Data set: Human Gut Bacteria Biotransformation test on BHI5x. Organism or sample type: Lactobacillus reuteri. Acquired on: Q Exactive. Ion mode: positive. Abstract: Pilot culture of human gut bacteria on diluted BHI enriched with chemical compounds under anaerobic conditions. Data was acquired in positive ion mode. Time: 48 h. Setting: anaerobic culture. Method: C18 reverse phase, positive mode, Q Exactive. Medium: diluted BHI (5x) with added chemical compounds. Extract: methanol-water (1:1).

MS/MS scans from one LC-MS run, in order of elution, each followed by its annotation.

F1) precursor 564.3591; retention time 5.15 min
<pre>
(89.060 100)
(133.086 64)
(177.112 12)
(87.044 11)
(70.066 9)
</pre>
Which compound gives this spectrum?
Ion formula C24H54NO13+; adduct and structure open. Class: Organooxygen compounds.
Peak assignments: m/z 87.044 C4H7O2+; m/z 89.060 C4H9O2+; m/z 133.086 C6H13O3+; m/z 177.112 C8H17O4+

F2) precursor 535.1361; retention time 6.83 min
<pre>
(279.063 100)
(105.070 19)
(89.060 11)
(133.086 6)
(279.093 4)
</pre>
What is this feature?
Ion formula C30H24NaO8+; adduct and structure open.
Peak assignments: m/z 105.070 C8H9+; m/z 279.063 C15H12NaO4+

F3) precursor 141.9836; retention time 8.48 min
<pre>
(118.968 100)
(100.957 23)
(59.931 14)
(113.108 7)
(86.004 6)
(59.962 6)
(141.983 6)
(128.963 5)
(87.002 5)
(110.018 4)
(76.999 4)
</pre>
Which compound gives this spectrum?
No confident match or formula.

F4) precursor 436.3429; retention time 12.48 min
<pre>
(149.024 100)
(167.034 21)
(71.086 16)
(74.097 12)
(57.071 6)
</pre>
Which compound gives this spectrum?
Likely formula C26H42O4 ([M+NH4]+, ion C26H46NO4+). Class: Benzene and substituted derivatives.
Peak assignments: m/z 57.071 C4H9+; m/z 71.086 C5H11+; m/z 149.024 C8H5O3+; m/z 167.034 C8H7O4+
